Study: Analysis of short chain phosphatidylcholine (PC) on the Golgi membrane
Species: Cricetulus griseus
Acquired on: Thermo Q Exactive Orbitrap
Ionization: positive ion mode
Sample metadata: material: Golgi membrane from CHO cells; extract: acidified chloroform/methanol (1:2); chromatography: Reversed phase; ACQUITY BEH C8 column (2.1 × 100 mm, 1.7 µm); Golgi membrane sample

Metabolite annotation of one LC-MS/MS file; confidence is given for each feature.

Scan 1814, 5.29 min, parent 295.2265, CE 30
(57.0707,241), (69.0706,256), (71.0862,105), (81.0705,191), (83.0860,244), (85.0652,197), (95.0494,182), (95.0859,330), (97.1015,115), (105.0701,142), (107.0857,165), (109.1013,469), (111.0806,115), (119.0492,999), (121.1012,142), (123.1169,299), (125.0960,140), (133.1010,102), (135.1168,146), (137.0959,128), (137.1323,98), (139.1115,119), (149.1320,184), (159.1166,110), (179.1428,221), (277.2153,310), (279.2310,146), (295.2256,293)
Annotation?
Likely formula C18H30O3 ([M+H]+, ion C18H31O3+). Estimated probability 0.94.
Peak assignments: m/z 295.2256 precursor; m/z 179.1428 C12H19O+ (loss of C6H12O2); m/z 159.1166 C12H15+ (loss of C6H16O3); m/z 149.1320 C11H17+ (loss of C7H14O3); m/z 139.1115 C9H15O+ (loss of C9H16O2); m/z 137.1323 C10H17+ (loss of C8H14O3); m/z 137.0959 C9H13O+ (loss of C9H18O2); m/z 135.1168 C10H15+ (loss of C8H16O3); m/z 133.1010 C10H13+ (loss of C8H18O3); m/z 125.0960 C8H13O+ (loss of C10H18O2); m/z 121.1012 C9H13+ (loss of C9H18O3); m/z 119.0492 C8H7O+ (loss of C10H24O2); m/z 111.0806 C7H11O+ (loss of C11H20O2); m/z 109.1013 C8H13+ (loss of C10H18O3); m/z 107.0857 C8H11+ (loss of C10H20O3); m/z 105.0701 C8H9+ (loss of C10H22O3); m/z 97.1015 C7H13+ (loss of C11H18O3); m/z 95.0859 C7H11+; m/z 95.0494 C6H7O+; m/z 85.0652 C5H9O+; m/z 83.0860 C6H11+; m/z 81.0705 C6H9+; m/z 71.0862 C5H11+; m/z 69.0706 C5H9+; m/z 57.0707 C4H9+

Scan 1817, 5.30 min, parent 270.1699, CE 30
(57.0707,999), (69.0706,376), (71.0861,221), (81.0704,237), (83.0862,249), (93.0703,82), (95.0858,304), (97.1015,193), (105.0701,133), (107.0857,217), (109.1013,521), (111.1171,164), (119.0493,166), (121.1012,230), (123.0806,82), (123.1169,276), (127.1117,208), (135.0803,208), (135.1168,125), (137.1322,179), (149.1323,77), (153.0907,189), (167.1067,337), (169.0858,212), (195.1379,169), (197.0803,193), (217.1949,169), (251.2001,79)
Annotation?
Likely formula C14H20O4 ([M+NH4]+, ion C14H24NO4+). Estimated probability 0.94.
Peak assignments: m/z 197.0803 C10H13O4+ (loss of C4H11N); m/z 195.1379 C12H19O2+ (loss of C2H5NO2); m/z 169.0858 C9H13O3+ (loss of C5H11NO); m/z 167.1067 C10H15O2+ (loss of C4H9NO2); m/z 153.0907 C9H13O2+ (loss of C5H11NO2); m/z 149.1323 C11H17+ (loss of C3H7NO4); m/z 137.1322 C10H17+ (loss of C4H7NO4); m/z 135.1168 C10H15+ (loss of C4H9NO4); m/z 135.0803 C9H11O+ (loss of C5H13NO3); m/z 127.1117 C8H15O+ (loss of C6H9NO3); m/z 123.0806 C8H11O+ (loss of C6H13NO3); m/z 121.1012 C9H13+ (loss of C5H11NO4); m/z 119.0493 C8H7O+ (loss of C6H17NO3); m/z 111.1171 C8H15+ (loss of C6H9NO4); m/z 109.1013 C8H13+ (loss of C6H11NO4); m/z 107.0857 C8H11+ (loss of C6H13NO4); m/z 105.0701 C8H9+ (loss of C6H15NO4); m/z 97.1015 C7H13+ (loss of C7H11NO4); m/z 95.0858 C7H11+ (loss of C7H13NO4); m/z 93.0703 C7H9+ (loss of C7H15NO4); m/z 83.0862 C6H11+ (loss of C8H13NO4); m/z 81.0704 C6H9+ (loss of C8H15NO4); m/z 71.0861 C5H11+ (loss of C9H13NO4); m/z 69.0706 C5H9+; m/z 57.0707 C4H9+

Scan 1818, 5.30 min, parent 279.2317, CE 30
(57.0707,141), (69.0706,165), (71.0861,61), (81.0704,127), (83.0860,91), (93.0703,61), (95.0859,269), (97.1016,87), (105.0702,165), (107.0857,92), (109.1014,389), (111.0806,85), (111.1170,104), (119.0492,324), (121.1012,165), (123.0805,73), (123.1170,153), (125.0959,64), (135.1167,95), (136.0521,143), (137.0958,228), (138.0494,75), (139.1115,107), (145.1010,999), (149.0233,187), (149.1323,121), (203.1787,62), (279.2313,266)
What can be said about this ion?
Composition C18H31O2+; not identified further. Estimated probability 0.99.
Peak assignments: m/z 279.2313 precursor; m/z 149.1323 C11H17+ (loss of C7H14O2); m/z 145.1010 C11H13+ (loss of C7H18O2); m/z 139.1115 C9H15O+ (loss of C9H16O); m/z 137.0958 C9H13O+ (loss of C9H18O); m/z 135.1167 C10H15+ (loss of C8H16O2); m/z 125.0959 C8H13O+ (loss of C10H18O); m/z 123.0805 C8H11O+ (loss of C10H20O); m/z 121.1012 C9H13+ (loss of C9H18O2); m/z 119.0492 C8H7O+ (loss of C10H24O); m/z 111.1170 C8H15+ (loss of C10H16O2); m/z 111.0806 C7H11O+ (loss of C11H20O); m/z 109.1014 C8H13+ (loss of C10H18O2); m/z 107.0857 C8H11+ (loss of C10H20O2); m/z 105.0702 C8H9+ (loss of C10H22O2); m/z 97.1016 C7H13+ (loss of C11H18O2); m/z 95.0859 C7H11+ (loss of C11H20O2); m/z 93.0703 C7H9+ (loss of C11H22O2); m/z 83.0860 C6H11+ (loss of C12H20O2); m/z 81.0704 C6H9+ (loss of C12H22O2); m/z 71.0861 C5H11+; m/z 69.0706 C5H9+; m/z 57.0707 C4H9+

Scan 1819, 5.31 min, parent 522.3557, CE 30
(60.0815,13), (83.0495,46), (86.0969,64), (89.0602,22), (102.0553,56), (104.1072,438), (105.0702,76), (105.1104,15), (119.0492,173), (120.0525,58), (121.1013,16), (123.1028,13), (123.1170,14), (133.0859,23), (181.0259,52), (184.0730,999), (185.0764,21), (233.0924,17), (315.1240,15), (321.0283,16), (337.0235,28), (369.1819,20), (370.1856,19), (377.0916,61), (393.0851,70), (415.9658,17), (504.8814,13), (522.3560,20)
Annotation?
Lipid: LPC 18:1 (C26H52NO7P, [M+H]+). Double-bond position and branching are not determined.
Peak assignments: m/z 522.3560 precursor; m/z 184.0730 C5H15NO4P+; m/z 181.0259 C5H10O5P+; m/z 119.0492 C8H7O+; m/z 105.0702 C8H9+; m/z 104.1072 C5H14NO+; m/z 102.0553 C4H8NO2+; m/z 86.0969 C5H12N+; m/z 83.0495 C5H7O+

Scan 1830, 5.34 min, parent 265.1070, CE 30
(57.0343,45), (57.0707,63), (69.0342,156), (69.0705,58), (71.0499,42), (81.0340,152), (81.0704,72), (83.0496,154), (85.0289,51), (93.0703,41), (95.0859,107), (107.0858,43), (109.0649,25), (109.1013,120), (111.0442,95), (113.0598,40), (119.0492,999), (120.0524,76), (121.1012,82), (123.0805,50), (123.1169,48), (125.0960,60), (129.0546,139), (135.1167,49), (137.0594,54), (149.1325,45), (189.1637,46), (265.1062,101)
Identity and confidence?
Composition C14H17O5+; not identified further. Estimated probability 1.00.
Peak assignments: m/z 265.1062 precursor; m/z 149.1325 C11H17+ (loss of C3O5); m/z 137.0594 C8H9O2+ (loss of C6H8O3); m/z 135.1167 C10H15+ (loss of C4H2O5); m/z 129.0546 C6H9O3+ (loss of C8H8O2); m/z 125.0960 C8H13O+ (loss of C6H4O4); m/z 123.0805 C8H11O+ (loss of C6H6O4); m/z 121.1012 C9H13+ (loss of C5H4O5); m/z 119.0492 C8H7O+ (loss of C6H10O4); m/z 113.0598 C6H9O2+ (loss of C8H8O3); m/z 111.0442 C6H7O2+ (loss of C8H10O3); m/z 109.1013 C8H13+ (loss of C6H4O5); m/z 107.0858 C8H11+ (loss of C6H6O5); m/z 95.0859 C7H11+ (loss of C7H6O5); m/z 93.0703 C7H9+ (loss of C7H8O5); m/z 85.0289 C4H5O2+ (loss of C10H12O3); m/z 83.0496 C5H7O+ (loss of C9H10O4); m/z 81.0704 C6H9+ (loss of C8H8O5); m/z 81.0340 C5H5O+ (loss of C9H12O4); m/z 71.0499 C4H7O+ (loss of C10H10O4); m/z 69.0705 C5H9+ (loss of C9H8O5); m/z 69.0342 C4H5O+ (loss of C10H12O4); m/z 57.0707 C4H9+; m/z 57.0343 C3H5O+

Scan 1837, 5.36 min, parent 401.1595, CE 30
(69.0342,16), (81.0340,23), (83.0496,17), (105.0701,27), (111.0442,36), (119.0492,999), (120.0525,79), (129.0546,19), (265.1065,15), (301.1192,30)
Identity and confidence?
Likely formula C22H24O7 ([M+H]+, ion C22H25O7+). Class: Benzene and substituted derivatives. Estimated probability 0.95.
Peak assignments: m/z 119.0492 C8H7O+

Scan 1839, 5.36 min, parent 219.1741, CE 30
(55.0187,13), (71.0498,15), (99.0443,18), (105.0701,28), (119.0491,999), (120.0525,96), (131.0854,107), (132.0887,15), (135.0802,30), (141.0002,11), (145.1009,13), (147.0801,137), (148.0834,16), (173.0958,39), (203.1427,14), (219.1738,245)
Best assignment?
Likely formula C15H22O ([M+H]+, ion C15H23O+). Estimated probability 0.93.
Peak assignments: m/z 219.1738 precursor; m/z 147.0801 C10H11O+ (loss of C5H12); m/z 131.0854 C10H11+ (loss of C5H12O); m/z 119.0491 C8H7O+ (loss of C7H16)

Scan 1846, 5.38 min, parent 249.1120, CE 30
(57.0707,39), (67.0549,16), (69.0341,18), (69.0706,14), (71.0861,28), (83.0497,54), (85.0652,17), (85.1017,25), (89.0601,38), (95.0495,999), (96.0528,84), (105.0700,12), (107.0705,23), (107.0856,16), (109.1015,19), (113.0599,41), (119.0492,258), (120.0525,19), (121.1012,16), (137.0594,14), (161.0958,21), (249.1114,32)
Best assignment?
Composition C14H17O4+; not identified further. Estimated probability 0.98.
Structure candidates for C14H16O4 [M+H]+, most likely first: 0.14 Cc1ccc(C(=O)OC2COC3CCOC32)cc1 (in silico); 0.86 none of these
Peak assignments: m/z 249.1114 precursor; m/z 119.0492 C8H7O+ (loss of C6H10O3); m/z 113.0599 C6H9O2+ (loss of C8H8O2); m/z 95.0495 C6H7O+ (loss of C8H10O3); m/z 83.0497 C5H7O+ (loss of C9H10O3)

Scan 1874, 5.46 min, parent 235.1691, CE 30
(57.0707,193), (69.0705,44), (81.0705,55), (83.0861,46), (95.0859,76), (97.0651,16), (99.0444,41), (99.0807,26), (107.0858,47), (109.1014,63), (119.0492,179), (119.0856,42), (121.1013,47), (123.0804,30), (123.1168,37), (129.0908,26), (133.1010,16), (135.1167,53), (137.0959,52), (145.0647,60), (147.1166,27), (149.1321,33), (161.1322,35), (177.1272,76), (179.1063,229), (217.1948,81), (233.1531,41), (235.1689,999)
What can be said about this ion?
Likely formula C15H22O2 ([M+H]+, ion C15H23O2+). Estimated probability 0.93.
Structure candidates for C15H22O2 [M+H]+, most likely first: 0.21 3,5-Ditert-butyl-4-hydroxybenzaldehyde, CC(C)(C)c1cc(C=O)cc(C(C)(C)C)c1O; 0.13 3,5-Di-tert-butylsalicylaldehyde, CC(C)(C)c1cc(C=O)c(O)c(C(C)(C)C)c1; 0.04 3,5-Di-tert-butylbenzoic acid, CC(C)(C)c1cc(C(=O)O)cc(C(C)(C)C)c1; 0.62 none of these
Peak assignments: m/z 235.1689 precursor; m/z 179.1063 C11H15O2+ (loss of C4H8); m/z 177.1272 C12H17O+ (loss of C3H6O); m/z 161.1322 C12H17+ (loss of C3H6O2); m/z 149.1321 C11H17+ (loss of C4H6O2); m/z 147.1166 C11H15+ (loss of C4H8O2); m/z 137.0959 C9H13O+ (loss of C6H10O); m/z 135.1167 C10H15+ (loss of C5H8O2); m/z 133.1010 C10H13+ (loss of C5H10O2); m/z 129.0908 C7H13O2+ (loss of C8H10); m/z 123.0804 C8H11O+ (loss of C7H12O); m/z 121.1013 C9H13+ (loss of C6H10O2); m/z 119.0856 C9H11+ (loss of C6H12O2); m/z 119.0492 C8H7O+ (loss of C7H16O); m/z 109.1014 C8H13+ (loss of C7H10O2); m/z 107.0858 C8H11+ (loss of C7H12O2); m/z 99.0807 C6H11O+ (loss of C9H12O); m/z 99.0444 C5H7O2+ (loss of C10H16); m/z 97.0651 C6H9O+ (loss of C9H14O); m/z 95.0859 C7H11+ (loss of C8H12O2); m/z 83.0861 C6H11+ (loss of C9H12O2); m/z 81.0705 C6H9+ (loss of C9H14O2); m/z 69.0705 C5H9+ (loss of C10H14O2); m/z 57.0707 C4H9+ (loss of C11H14O2)

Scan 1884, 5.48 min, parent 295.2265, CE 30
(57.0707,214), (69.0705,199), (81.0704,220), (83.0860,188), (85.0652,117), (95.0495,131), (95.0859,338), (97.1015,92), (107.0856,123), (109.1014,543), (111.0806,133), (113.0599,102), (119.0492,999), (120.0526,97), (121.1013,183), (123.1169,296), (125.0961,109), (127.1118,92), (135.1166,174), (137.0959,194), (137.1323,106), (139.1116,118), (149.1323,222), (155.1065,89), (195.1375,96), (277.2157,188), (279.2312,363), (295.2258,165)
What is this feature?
Likely formula C18H30O3 ([M+H]+, ion C18H31O3+). Estimated probability 0.94.
Peak assignments: m/z 295.2258 precursor; m/z 277.2157 C18H29O2+ (loss of H2O); m/z 195.1375 C12H19O2+ (loss of C6H12O); m/z 155.1065 C9H15O2+ (loss of C9H16O); m/z 149.1323 C11H17+ (loss of C7H14O3); m/z 139.1116 C9H15O+ (loss of C9H16O2); m/z 137.1323 C10H17+ (loss of C8H14O3); m/z 137.0959 C9H13O+ (loss of C9H18O2); m/z 135.1166 C10H15+ (loss of C8H16O3); m/z 127.1118 C8H15O+ (loss of C10H16O2); m/z 125.0961 C8H13O+ (loss of C10H18O2); m/z 121.1013 C9H13+ (loss of C9H18O3); m/z 119.0492 C8H7O+ (loss of C10H24O2); m/z 113.0599 C6H9O2+ (loss of C12H22O); m/z 111.0806 C7H11O+ (loss of C11H20O2); m/z 109.1014 C8H13+ (loss of C10H18O3); m/z 107.0856 C8H11+ (loss of C10H20O3); m/z 97.1015 C7H13+ (loss of C11H18O3); m/z 95.0859 C7H11+; m/z 95.0495 C6H7O+; m/z 85.0652 C5H9O+; m/z 83.0860 C6H11+; m/z 81.0704 C6H9+; m/z 69.0705 C5H9+; m/z 57.0707 C4H9+

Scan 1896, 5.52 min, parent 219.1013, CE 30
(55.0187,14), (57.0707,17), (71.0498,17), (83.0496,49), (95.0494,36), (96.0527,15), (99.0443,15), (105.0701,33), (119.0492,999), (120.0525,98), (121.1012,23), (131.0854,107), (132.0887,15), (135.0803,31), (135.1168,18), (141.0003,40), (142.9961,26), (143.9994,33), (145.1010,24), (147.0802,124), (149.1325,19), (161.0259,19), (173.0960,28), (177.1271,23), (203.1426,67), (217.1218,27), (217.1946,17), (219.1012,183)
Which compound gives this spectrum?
Composition C13H15O3+; not identified further. Estimated probability 0.93.
Peak assignments: m/z 219.1012 precursor; m/z 147.0802 C10H11O+ (loss of C3H4O2); m/z 131.0854 C10H11+ (loss of C3H4O3); m/z 119.0492 C8H7O+ (loss of C5H8O2); m/z 83.0496 C5H7O+ (loss of C8H8O2)

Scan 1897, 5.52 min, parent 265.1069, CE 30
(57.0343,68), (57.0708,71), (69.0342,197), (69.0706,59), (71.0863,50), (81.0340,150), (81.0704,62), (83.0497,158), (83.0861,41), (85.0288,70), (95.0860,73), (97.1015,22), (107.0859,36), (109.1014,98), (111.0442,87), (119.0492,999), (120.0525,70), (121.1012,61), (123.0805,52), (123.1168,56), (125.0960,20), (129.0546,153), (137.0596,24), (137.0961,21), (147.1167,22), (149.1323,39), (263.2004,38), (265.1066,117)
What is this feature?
Composition C14H17O5+; not identified further. Estimated probability 1.00.
Peak assignments: m/z 265.1066 precursor; m/z 129.0546 C6H9O3+ (loss of C8H8O2); m/z 123.0805 C8H11O+ (loss of C6H6O4); m/z 121.1012 C9H13+ (loss of C5H4O5); m/z 119.0492 C8H7O+ (loss of C6H10O4); m/z 111.0442 C6H7O2+ (loss of C8H10O3); m/z 109.1014 C8H13+ (loss of C6H4O5); m/z 95.0860 C7H11+ (loss of C7H6O5); m/z 85.0288 C4H5O2+ (loss of C10H12O3); m/z 83.0861 C6H11+ (loss of C8H6O5); m/z 83.0497 C5H7O+ (loss of C9H10O4); m/z 81.0704 C6H9+ (loss of C8H8O5); m/z 81.0340 C5H5O+ (loss of C9H12O4); m/z 71.0863 C5H11+ (loss of C9H6O5); m/z 69.0706 C5H9+ (loss of C9H8O5); m/z 69.0342 C4H5O+ (loss of C10H12O4); m/z 57.0708 C4H9+; m/z 57.0343 C3H5O+

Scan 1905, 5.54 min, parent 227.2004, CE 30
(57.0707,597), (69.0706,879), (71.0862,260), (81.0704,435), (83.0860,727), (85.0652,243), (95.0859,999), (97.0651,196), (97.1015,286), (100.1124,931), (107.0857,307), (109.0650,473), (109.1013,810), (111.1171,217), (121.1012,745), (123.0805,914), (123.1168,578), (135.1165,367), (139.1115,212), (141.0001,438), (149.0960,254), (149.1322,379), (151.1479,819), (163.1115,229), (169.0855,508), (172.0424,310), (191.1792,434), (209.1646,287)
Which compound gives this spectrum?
Likely formula C14H26O2 ([M+H]+, ion C14H27O2+). Estimated probability 0.92.
Peak assignments: m/z 191.1792 C14H23+ (loss of 2 H2O); m/z 151.1479 C11H19+ (loss of C3H8O2); m/z 149.1322 C11H17+ (loss of C3H10O2); m/z 139.1115 C9H15O+ (loss of C5H12O); m/z 123.0805 C8H11O+ (loss of C6H16O); m/z 121.1012 C9H13+ (loss of C5H14O2); m/z 111.1171 C8H15+ (loss of C6H12O2); m/z 109.1013 C8H13+ (loss of C6H14O2); m/z 109.0650 C7H9O+ (loss of C7H18O); m/z 107.0857 C8H11+ (loss of C6H16O2); m/z 97.1015 C7H13+ (loss of C7H14O2); m/z 97.0651 C6H9O+ (loss of C8H18O); m/z 95.0859 C7H11+ (loss of C7H16O2); m/z 85.0652 C5H9O+ (loss of C9H18O); m/z 83.0860 C6H11+ (loss of C8H16O2); m/z 81.0704 C6H9+ (loss of C8H18O2); m/z 71.0862 C5H11+ (loss of C9H16O2); m/z 69.0706 C5H9+ (loss of C9H18O2); m/z 57.0707 C4H9+ (loss of C10H18O2)

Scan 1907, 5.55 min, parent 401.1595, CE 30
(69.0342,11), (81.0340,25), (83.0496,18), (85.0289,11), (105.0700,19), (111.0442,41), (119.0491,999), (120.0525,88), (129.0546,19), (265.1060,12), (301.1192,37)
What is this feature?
Likely formula C22H24O7 ([M+H]+, ion C22H25O7+). Estimated probability 0.95.
Peak assignments: m/z 119.0491 C8H7O+; m/z 111.0442 C6H7O2+

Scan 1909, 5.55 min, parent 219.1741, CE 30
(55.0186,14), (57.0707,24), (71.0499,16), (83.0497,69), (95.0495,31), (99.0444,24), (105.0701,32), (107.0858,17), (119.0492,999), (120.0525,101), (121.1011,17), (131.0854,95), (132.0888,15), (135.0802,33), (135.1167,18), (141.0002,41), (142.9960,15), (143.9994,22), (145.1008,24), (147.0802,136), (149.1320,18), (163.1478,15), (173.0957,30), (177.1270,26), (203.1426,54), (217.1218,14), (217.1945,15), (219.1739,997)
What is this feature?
Likely formula C15H22O ([M+H]+, ion C15H23O+). Estimated probability 0.92.
Peak assignments: m/z 219.1739 precursor; m/z 203.1426 C14H19O+ (loss of CH4); m/z 147.0802 C10H11O+ (loss of C5H12); m/z 131.0854 C10H11+ (loss of C5H12O); m/z 119.0492 C8H7O+ (loss of C7H16); m/z 83.0497 C5H7O+ (loss of C10H16)

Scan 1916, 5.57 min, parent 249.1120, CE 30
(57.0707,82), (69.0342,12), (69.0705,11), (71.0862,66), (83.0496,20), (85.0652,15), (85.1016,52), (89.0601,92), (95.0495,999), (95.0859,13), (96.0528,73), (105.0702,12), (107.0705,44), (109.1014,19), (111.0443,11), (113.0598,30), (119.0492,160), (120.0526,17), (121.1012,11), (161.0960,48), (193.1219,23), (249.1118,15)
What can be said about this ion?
Composition C14H17O4+; not identified further. Estimated probability 0.98.
Structure candidates for C14H16O4 [M+H]+, most likely first: 0.14 Cc1ccc(C(=O)OC2COC3CCOC32)cc1 (in silico); 0.86 none of these
Peak assignments: m/z 249.1118 precursor; m/z 161.0960 C11H13O+ (loss of C3H4O3); m/z 119.0492 C8H7O+ (loss of C6H10O3); m/z 107.0705 C4H11O3+ (loss of C10H6O); m/z 95.0495 C6H7O+ (loss of C8H10O3); m/z 85.1016 C6H13+ (loss of C8H4O4); m/z 71.0862 C5H11+ (loss of C9H6O4); m/z 57.0707 C4H9+ (loss of C10H8O4)

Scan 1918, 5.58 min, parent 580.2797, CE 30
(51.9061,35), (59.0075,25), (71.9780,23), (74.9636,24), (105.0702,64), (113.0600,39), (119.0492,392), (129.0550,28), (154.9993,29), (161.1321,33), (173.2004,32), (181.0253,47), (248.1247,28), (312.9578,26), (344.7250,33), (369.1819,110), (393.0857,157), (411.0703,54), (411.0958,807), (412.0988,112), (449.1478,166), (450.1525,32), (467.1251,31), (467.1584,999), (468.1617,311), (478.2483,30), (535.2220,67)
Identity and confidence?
No annotation.

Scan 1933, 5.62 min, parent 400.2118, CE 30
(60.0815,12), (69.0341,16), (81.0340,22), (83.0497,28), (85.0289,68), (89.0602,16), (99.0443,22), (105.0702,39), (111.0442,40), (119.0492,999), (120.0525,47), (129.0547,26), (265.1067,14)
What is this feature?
Tentative composition C23H30NO5+. Estimated probability 0.50.
Peak assignments: m/z 119.0492 C8H7O+; m/z 85.0289 C4H5O2+

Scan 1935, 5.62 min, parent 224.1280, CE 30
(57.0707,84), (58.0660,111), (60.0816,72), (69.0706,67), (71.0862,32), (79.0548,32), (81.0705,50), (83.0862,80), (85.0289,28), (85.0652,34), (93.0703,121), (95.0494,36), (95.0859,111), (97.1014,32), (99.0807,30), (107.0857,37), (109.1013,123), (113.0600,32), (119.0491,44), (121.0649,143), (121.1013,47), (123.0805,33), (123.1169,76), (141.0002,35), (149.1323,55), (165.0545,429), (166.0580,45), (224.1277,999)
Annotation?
Composition C12H18NO3+; not identified further. Estimated probability 0.91.
Peak assignments: m/z 224.1277 precursor; m/z 165.0545 C9H9O3+ (loss of C3H9N); m/z 149.1323 C11H17+ (loss of CHNO3); m/z 123.0805 C8H11O+ (loss of C4H7NO2); m/z 121.1013 C9H13+ (loss of C3H5NO3); m/z 121.0649 C8H9O+ (loss of C4H9NO2); m/z 119.0491 C8H7O+ (loss of C4H11NO2); m/z 113.0600 C6H9O2+ (loss of C6H9NO); m/z 109.1013 C8H13+ (loss of C4H5NO3); m/z 107.0857 C8H11+ (loss of C4H7NO3); m/z 99.0807 C6H11O+ (loss of C6H7NO2); m/z 97.1014 C7H13+ (loss of C5H5NO3); m/z 95.0859 C7H11+ (loss of C5H7NO3); m/z 95.0494 C6H7O+ (loss of C6H11NO2); m/z 93.0703 C7H9+ (loss of C5H9NO3); m/z 85.0652 C5H9O+ (loss of C7H9NO2); m/z 85.0289 C4H5O2+ (loss of C8H13NO); m/z 83.0862 C6H11+ (loss of C6H7NO3); m/z 81.0705 C6H9+ (loss of C6H9NO3); m/z 79.0548 C6H7+ (loss of C6H11NO3); m/z 71.0862 C5H11+ (loss of C7H7NO3); m/z 69.0706 C5H9+ (loss of C7H9NO3); m/z 60.0816 C3H10N+ (loss of C9H8O3); m/z 58.0660 C3H8N+ (loss of C9H10O3); m/z 57.0707 C4H9+ (loss of C8H9NO3)

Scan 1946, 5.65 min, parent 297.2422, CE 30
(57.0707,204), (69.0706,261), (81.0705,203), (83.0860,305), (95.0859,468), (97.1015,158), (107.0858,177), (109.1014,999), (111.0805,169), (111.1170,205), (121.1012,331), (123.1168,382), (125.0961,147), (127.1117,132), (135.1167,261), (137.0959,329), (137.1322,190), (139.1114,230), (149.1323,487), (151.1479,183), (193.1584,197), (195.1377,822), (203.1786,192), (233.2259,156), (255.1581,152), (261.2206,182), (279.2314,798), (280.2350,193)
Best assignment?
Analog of FA 18:2; mass difference +15.9949, +O. That gives C18H32O3 ([M+H]+). The scaffold is a hypothesis.
Peak assignments: m/z 279.2314 C18H31O2+ (loss of H2O); m/z 195.1377 C12H19O2+ (loss of C6H14O); m/z 193.1584 C13H21O+ (loss of C5H12O2); m/z 151.1479 C11H19+ (loss of C7H14O3); m/z 149.1323 C11H17+ (loss of C7H16O3); m/z 139.1114 C9H15O+ (loss of C9H18O2); m/z 137.1322 C10H17+ (loss of C8H16O3); m/z 137.0959 C9H13O+ (loss of C9H20O2); m/z 135.1167 C10H15+ (loss of C8H18O3); m/z 127.1117 C8H15O+ (loss of C10H18O2); m/z 125.0961 C8H13O+ (loss of C10H20O2); m/z 121.1012 C9H13+ (loss of C9H20O3); m/z 111.1170 C8H15+ (loss of C10H18O3); m/z 111.0805 C7H11O+ (loss of C11H22O2); m/z 109.1014 C8H13+ (loss of C10H20O3); m/z 107.0858 C8H11+ (loss of C10H22O3); m/z 97.1015 C7H13+; m/z 95.0859 C7H11+; m/z 83.0860 C6H11+; m/z 81.0705 C6H9+; m/z 69.0706 C5H9+; m/z 57.0707 C4H9+

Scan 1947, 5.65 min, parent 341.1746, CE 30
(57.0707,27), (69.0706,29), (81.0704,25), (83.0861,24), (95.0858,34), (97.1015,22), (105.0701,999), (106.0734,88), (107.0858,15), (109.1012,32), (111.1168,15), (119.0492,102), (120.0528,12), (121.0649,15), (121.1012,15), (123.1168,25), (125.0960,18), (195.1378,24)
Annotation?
Tentative composition C21H25O4+. Estimated probability 0.51.
Peak assignments: m/z 119.0492 C8H7O+; m/z 105.0701 C8H9+

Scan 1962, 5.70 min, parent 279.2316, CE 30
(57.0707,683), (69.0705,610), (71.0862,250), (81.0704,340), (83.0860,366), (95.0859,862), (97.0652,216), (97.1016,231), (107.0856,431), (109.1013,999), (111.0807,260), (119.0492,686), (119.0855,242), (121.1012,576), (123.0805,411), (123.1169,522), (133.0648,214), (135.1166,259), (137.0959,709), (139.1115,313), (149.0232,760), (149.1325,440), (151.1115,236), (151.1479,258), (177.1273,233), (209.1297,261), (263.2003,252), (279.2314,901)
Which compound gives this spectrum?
Composition C18H31O2+; not identified further. Estimated probability 0.96.
Peak assignments: m/z 279.2314 precursor; m/z 263.2003 C17H27O2+ (loss of CH4); m/z 177.1273 C12H17O+ (loss of C6H14O); m/z 151.1479 C11H19+ (loss of C7H12O2); m/z 151.1115 C10H15O+ (loss of C8H16O); m/z 149.1325 C11H17+ (loss of C7H14O2); m/z 139.1115 C9H15O+ (loss of C9H16O); m/z 137.0959 C9H13O+ (loss of C9H18O); m/z 135.1166 C10H15+ (loss of C8H16O2); m/z 133.0648 C9H9O+ (loss of C9H22O); m/z 123.0805 C8H11O+ (loss of C10H20O); m/z 121.1012 C9H13+ (loss of C9H18O2); m/z 119.0855 C9H11+ (loss of C9H20O2); m/z 119.0492 C8H7O+ (loss of C10H24O); m/z 111.0807 C7H11O+ (loss of C11H20O); m/z 109.1013 C8H13+ (loss of C10H18O2); m/z 107.0856 C8H11+ (loss of C10H20O2); m/z 97.1016 C7H13+ (loss of C11H18O2); m/z 97.0652 C6H9O+ (loss of C12H22O); m/z 95.0859 C7H11+ (loss of C11H20O2); m/z 83.0860 C6H11+ (loss of C12H20O2); m/z 81.0704 C6H9+ (loss of C12H22O2); m/z 71.0862 C5H11+; m/z 69.0705 C5H9+; m/z 57.0707 C4H9+
